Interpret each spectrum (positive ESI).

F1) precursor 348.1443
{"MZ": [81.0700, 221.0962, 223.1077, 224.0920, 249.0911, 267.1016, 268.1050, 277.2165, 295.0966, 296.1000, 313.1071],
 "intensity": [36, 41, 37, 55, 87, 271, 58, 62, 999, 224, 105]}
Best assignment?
Likely formula C18H18O6 ([M+NH4]+, ion C18H22NO6+). Confidence 0.98. Retention 191 s.
Fragment ions: 313.1071 C18H17O5+ | 295.0966 C18H15O4+ | 267.1016 C17H15O3+ | 249.0911 C17H13O2+ | 224.0920 C11H14NO4+ | 221.0962 C16H13O+
Ranked candidates for C18H18O6 [M+NH4]+: O=C(O)CCc1ccc(O)c(-c2cc(CCC(=O)O)ccc2O)c1: 0.21 | 2,2-bis(3-hydroxyphenyl)hexanedioic acid, O=C(O)CCCC(C(=O)O)(c1cccc(O)c1)c1cccc(O)c1: 0.05 | other: 0.74

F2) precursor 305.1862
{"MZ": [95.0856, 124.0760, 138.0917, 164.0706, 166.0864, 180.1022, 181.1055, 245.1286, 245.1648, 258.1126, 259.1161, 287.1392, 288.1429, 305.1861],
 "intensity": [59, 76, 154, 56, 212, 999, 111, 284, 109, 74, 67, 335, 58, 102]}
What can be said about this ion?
Ion formula C17H25N2O3+; adduct and structure open. Confidence 0.98. Retention 185 s.
Fragment ions: 305.1861 C17H25N2O3+ precursor | 245.1648 C15H21N2O+ | 245.1286 C14H17N2O2+ | 180.1022 C10H14NO2+ | 166.0864 C9H12NO2+ | 164.0706 C9H10NO2+ | 138.0917 C8H12NO+ | 124.0760 C7H10NO+ | 95.0856 C7H11+

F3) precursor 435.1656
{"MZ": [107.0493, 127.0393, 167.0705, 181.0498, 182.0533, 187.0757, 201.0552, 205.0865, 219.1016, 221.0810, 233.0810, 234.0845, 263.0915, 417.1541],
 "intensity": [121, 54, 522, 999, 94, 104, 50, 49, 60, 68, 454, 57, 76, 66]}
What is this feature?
Likely formula C22H26O9 ([M+H]+, ion C22H27O9+). Class: Furanoid lignans. Confidence 0.98. Retention 190 s.
Fragment ions: 417.1541 C22H25O8+ | 263.0915 C14H15O5+ | 233.0810 C13H13O4+ | 221.0810 C12H13O4+ | 219.1016 C13H15O3+ | 205.0865 C12H13O3+ | 201.0552 C12H9O3+ | 187.0757 C12H11O2+ | 181.0498 C9H9O4+ | 167.0705 C9H11O3+ | 127.0393 C6H7O3+ | 107.0493 C7H7O+
Ranked candidates for C22H26O9 [M+H]+: Ciwujiatone, COc1cc(C(=O)C2COC(c3cc(OC)c(O)c(OC)c3)C2CO)cc(OC)c1O: 0.45 | COc1cc(C2OCC3C2COC3(O)c2cc(OC)c(O)c(OC)c2)cc(OC)c1O (in silico): 0.03 | other: 0.52

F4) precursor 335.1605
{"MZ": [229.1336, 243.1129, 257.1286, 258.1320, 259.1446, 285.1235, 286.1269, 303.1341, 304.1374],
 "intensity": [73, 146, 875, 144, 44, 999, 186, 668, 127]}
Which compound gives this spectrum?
Likely formula C17H22N2O5 ([M+H]+, ion C17H23N2O5+). Confidence 0.99. Retention 196 s.
Fragment ions: 303.1341 C16H19N2O4+ | 285.1235 C16H17N2O3+ | 259.1446 C15H19N2O2+ | 257.1286 C15H17N2O2+ | 243.1129 C14H15N2O2+ | 229.1336 C14H17N2O+

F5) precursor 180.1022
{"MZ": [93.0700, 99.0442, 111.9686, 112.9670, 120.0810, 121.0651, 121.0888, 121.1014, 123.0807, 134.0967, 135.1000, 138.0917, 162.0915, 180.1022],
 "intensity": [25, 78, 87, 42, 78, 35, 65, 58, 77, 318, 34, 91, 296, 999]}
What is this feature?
Ion formula C10H14NO2+; adduct and structure open. Confidence 1.00. Retention 200 s.
Fragment ions: 180.1022 C10H14NO2+ precursor | 162.0915 C10H12NO+ | 138.0917 C8H12NO+ | 134.0967 C9H12N+ | 123.0807 C8H11O+ | 121.1014 C9H13+ | 121.0888 C8H11N+• | 121.0651 C8H9O+ | 120.0810 C8H10N+ | 99.0442 C5H7O2+ | 93.0700 C7H9+

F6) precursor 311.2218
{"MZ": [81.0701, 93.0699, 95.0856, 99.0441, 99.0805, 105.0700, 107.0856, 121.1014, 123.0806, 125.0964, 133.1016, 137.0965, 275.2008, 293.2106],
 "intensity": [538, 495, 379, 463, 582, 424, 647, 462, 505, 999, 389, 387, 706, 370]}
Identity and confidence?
Ion formula C18H31O4+; adduct and structure open. Class: Fatty Acyls. Confidence 1.00. Retention 199 s.
Fragment ions: 293.2106 C18H29O3+ | 275.2008 C18H27O2+ | 137.0965 C9H13O+ | 133.1016 C10H13+ | 125.0964 C8H13O+ | 123.0806 C8H11O+ | 121.1014 C9H13+ | 107.0856 C8H11+ | 105.0700 C8H9+ | 99.0805 C6H11O+ | 99.0441 C5H7O2+ | 95.0856 C7H11+ | 93.0699 C7H9+ | 81.0701 C6H9+

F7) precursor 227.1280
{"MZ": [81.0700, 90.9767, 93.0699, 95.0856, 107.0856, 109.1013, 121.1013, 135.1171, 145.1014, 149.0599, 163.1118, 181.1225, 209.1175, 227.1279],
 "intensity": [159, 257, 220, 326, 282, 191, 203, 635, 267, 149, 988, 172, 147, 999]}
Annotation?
Ion formula C12H19O4+; adduct and structure open. Confidence 1.00. Retention 215 s.
Fragment ions: 227.1279 C12H19O4+ precursor | 209.1175 C12H17O3+ | 181.1225 C11H17O2+ | 163.1118 C11H15O+ | 149.0599 C9H9O2+ | 145.1014 C11H13+ | 135.1171 C10H15+ | 121.1013 C9H13+ | 109.1013 C8H13+ | 107.0856 C8H11+ | 95.0856 C7H11+ | 93.0699 C7H9+ | 81.0700 C6H9+

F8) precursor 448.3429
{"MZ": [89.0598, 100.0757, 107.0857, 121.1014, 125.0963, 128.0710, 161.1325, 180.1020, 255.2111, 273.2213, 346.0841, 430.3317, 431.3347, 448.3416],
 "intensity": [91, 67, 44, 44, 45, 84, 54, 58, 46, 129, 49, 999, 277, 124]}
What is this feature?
Ion formula C27H46NO4+; adduct and structure open. Class: Steroids and steroid derivatives. Confidence 1.00. Retention 201 s.
Fragment ions: 448.3416 C27H46NO4+ precursor | 430.3317 C27H44NO3+ | 273.2213 C19H29O+ | 255.2111 C19H27+ | 180.1020 C10H14NO2+ | 161.1325 C12H17+ | 128.0710 C6H10NO2+ | 125.0963 C8H13O+ | 121.1014 C9H13+ | 107.0857 C8H11+ | 100.0757 C5H10NO+

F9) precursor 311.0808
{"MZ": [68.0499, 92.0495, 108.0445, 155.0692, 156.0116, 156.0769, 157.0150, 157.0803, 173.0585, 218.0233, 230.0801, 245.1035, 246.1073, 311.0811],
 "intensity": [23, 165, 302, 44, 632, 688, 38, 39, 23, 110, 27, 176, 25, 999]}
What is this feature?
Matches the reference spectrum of Sulfadimethoxine. Formula C12H14N4O4S, ion [M+H]+, structure COc1cc(NS(=O)(=O)c2ccc(N)cc2)nc(OC)n1. The spectrum does not separate it from Sulfadoxine (COc1ncnc(NS(=O)(=O)c2ccc(N)cc2)c1OC). Compound class: Benzenoids / Benzene and substituted derivatives. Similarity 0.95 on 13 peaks. Retention 206 s.
Fragment ions: 311.0811 C12H15N4O4S+ precursor | 245.1035 C12H13N4O2+ | 218.0233 C6H8N3O4S+ | 156.0769 C6H10N3O2+ | 156.0116 C6H6NO2S+ | 108.0445 C6H6NO+ | 92.0495 C6H6N+

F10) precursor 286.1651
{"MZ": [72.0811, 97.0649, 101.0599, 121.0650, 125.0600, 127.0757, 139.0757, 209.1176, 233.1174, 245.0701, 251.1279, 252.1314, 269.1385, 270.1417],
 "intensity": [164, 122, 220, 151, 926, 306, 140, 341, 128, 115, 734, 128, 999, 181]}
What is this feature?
Ion formula C14H24NO5+; adduct and structure open. Confidence 1.00. Retention 184 s.
Fragment ions: 269.1385 C14H21O5+ | 251.1279 C14H19O4+ | 233.1174 C14H17O3+ | 209.1176 C12H17O3+ | 139.0757 C8H11O2+ | 127.0757 C7H11O2+ | 125.0600 C7H9O2+ | 121.0650 C8H9O+ | 101.0599 C5H9O2+ | 97.0649 C6H9O+

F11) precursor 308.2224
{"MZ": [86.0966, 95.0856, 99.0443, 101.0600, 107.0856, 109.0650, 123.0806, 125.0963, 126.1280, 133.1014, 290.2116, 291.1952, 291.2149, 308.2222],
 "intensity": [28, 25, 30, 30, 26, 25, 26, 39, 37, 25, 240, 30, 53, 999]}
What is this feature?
Ion formula C18H30NO3+; adduct and structure open. Confidence 1.00. Retention 212 s.
Fragment ions: 308.2222 C18H30NO3+ precursor | 291.1952 C18H27O3+ | 290.2116 C18H28NO2+ | 133.1014 C10H13+ | 126.1280 C8H16N+ | 125.0963 C8H13O+ | 123.0806 C8H11O+ | 109.0650 C7H9O+ | 107.0856 C8H11+ | 101.0600 C5H9O2+ | 99.0443 C5H7O2+ | 95.0856 C7H11+ | 86.0966 C5H12N+

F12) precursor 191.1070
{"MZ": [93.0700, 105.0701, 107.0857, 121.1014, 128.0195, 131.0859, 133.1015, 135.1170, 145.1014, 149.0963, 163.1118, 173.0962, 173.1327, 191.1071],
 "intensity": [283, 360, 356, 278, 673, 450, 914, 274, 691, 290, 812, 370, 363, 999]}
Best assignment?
Ion formula C12H15O2+; adduct and structure open. Confidence 1.00. Retention 196 s.
Fragment ions: 191.1071 C12H15O2+ precursor | 173.0962 C12H13O+ | 163.1118 C11H15O+ | 149.0963 C10H13O+ | 145.1014 C11H13+ | 135.1170 C10H15+ | 133.1015 C10H13+ | 131.0859 C10H11+ | 121.1014 C9H13+ | 107.0857 C8H11+ | 105.0701 C8H9+ | 93.0700 C7H9+

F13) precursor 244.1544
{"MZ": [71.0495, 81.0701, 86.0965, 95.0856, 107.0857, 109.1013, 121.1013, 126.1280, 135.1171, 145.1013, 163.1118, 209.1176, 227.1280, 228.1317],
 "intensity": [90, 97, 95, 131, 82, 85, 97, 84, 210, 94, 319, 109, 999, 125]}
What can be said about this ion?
Ion formula C12H22NO4+; adduct and structure open. Confidence 1.00. Retention 215 s.
Fragment ions: 227.1280 C12H19O4+ | 209.1176 C12H17O3+ | 163.1118 C11H15O+ | 145.1013 C11H13+ | 135.1171 C10H15+ | 121.1013 C9H13+ | 109.1013 C8H13+ | 107.0857 C8H11+ | 95.0856 C7H11+ | 81.0701 C6H9+ | 71.0495 C4H7O+

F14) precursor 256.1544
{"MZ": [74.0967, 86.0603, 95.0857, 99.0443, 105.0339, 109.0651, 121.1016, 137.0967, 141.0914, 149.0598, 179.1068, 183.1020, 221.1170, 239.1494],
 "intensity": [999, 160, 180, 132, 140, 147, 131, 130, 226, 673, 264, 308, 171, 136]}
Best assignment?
Ion formula C13H22NO4+; adduct and structure open. Confidence 0.95. Retention 192 s.
Fragment ions: 221.1170 C13H17O3+ | 183.1020 C10H15O3+ | 179.1068 C11H15O2+ | 141.0914 C8H13O2+ | 137.0967 C9H13O+ | 121.1016 C9H13+ | 109.0651 C7H9O+ | 105.0339 C7H5O+ | 99.0443 C5H7O2+ | 95.0857 C7H11+

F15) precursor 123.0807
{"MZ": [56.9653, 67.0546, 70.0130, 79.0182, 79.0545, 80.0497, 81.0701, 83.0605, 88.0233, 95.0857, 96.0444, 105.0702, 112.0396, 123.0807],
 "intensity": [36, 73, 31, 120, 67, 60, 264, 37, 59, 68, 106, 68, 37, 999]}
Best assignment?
Likely formula C8H10O ([M+H]+, ion C8H11O+). Confidence 0.95. Retention 207 s.
Fragment ions: 123.0807 C8H11O+ precursor | 105.0702 C8H9+ | 95.0857 C7H11+ | 81.0701 C6H9+ | 79.0545 C6H7+ | 79.0182 C5H3O+ | 67.0546 C5H7+
Ranked candidates for C8H10O [M+H]+: 2-Phenylethanol, OCCc1ccccc1: 0.12 | 4-Methylbenzyl alcohol, Cc1ccc(CO)cc1: 0.04 | 2-Methylbenzyl alcohol, Cc1ccccc1CO: 0.03 | 1-Phenylethanol, CC(O)c1ccccc1: 0.03 | 3-methylbenzyl alcohol, Cc1cccc(CO)c1: 0.03 | other: 0.75

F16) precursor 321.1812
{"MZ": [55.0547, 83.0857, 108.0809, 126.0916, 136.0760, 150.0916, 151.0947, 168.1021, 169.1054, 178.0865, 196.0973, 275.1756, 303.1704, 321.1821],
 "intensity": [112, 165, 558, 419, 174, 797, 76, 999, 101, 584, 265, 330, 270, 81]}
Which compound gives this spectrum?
Ion formula C17H25N2O4+; adduct and structure open. Confidence 1.00. Retention 201 s.
Fragment ions: 321.1821 C17H25N2O4+ precursor | 303.1704 C17H23N2O3+ | 275.1756 C16H23N2O2+ | 196.0973 C10H14NO3+ | 178.0865 C10H12NO2+ | 168.1021 C9H14NO2+ | 150.0916 C9H12NO+ | 136.0760 C8H10NO+ | 126.0916 C7H12NO+ | 108.0809 C7H10N+ | 83.0857 C6H11+ | 55.0547 C4H7+

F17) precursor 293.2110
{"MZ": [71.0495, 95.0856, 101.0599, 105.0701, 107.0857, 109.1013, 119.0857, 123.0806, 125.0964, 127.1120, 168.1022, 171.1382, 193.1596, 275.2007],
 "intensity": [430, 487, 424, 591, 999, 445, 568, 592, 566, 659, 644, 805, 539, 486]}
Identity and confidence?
Ion formula C18H29O3+; adduct and structure open. Confidence 1.00. Retention 209 s.
Fragment ions: 275.2007 C18H27O2+ | 193.1596 C13H21O+ | 171.1382 C10H19O2+ | 127.1120 C8H15O+ | 125.0964 C8H13O+ | 123.0806 C8H11O+ | 119.0857 C9H11+ | 109.1013 C8H13+ | 107.0857 C8H11+ | 105.0701 C8H9+ | 101.0599 C5H9O2+ | 95.0856 C7H11+ | 71.0495 C4H7O+

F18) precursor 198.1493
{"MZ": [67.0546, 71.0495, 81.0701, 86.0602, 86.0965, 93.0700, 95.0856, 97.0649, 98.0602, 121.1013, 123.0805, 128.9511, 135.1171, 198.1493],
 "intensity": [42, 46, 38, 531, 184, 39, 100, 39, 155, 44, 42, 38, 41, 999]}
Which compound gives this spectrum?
Ion formula probably C11H20NO2+. Confidence 0.59. Retention 214 s.
Fragment ions: 198.1493 C11H20NO2+ precursor | 135.1171 C10H15+ | 123.0805 C8H11O+ | 121.1013 C9H13+ | 98.0602 C5H8NO+ | 97.0649 C6H9O+ | 95.0856 C7H11+ | 93.0700 C7H9+ | 86.0965 C5H12N+ | 86.0602 C4H8NO+ | 81.0701 C6H9+ | 71.0495 C4H7O+ | 67.0546 C5H7+

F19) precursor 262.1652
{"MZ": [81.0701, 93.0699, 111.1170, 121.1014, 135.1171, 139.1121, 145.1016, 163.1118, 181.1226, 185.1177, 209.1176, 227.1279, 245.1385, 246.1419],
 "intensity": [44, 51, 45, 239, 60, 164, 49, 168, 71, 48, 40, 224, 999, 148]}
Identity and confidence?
Ion formula C12H24NO5+; adduct and structure open. Confidence 1.00. Retention 189 s.
Fragment ions: 245.1385 C12H21O5+ | 227.1279 C12H19O4+ | 209.1176 C12H17O3+ | 185.1177 C10H17O3+ | 181.1226 C11H17O2+ | 163.1118 C11H15O+ | 145.1016 C11H13+ | 139.1121 C9H15O+ | 135.1171 C10H15+ | 121.1014 C9H13+ | 111.1170 C8H15+ | 93.0699 C7H9+ | 81.0701 C6H9+

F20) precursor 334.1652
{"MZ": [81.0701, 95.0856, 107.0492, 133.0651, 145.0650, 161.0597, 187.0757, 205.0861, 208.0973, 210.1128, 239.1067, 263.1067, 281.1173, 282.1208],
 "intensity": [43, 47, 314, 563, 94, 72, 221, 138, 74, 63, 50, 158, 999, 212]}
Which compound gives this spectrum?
Likely formula C18H20O5 ([M+NH4]+, ion C18H24NO5+). Confidence 0.96. Retention 185 s.
Fragment ions: 281.1173 C18H17O3+ | 263.1067 C18H15O2+ | 239.1067 C16H15O2+ | 210.1128 C11H16NO3+ | 208.0973 C11H14NO3+ | 205.0861 C12H13O3+ | 187.0757 C12H11O2+ | 161.0597 C10H9O2+ | 145.0650 C10H9O+ | 133.0651 C9H9O+ | 107.0492 C7H7O+ | 95.0856 C7H11+ | 81.0701 C6H9+

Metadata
Sample origin: Homo sapiens
Mass spectrometer: Q Exactive
Study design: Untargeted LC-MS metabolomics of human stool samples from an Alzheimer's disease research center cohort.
Material: stool
Data set: U19 Stanford ADRC Samples
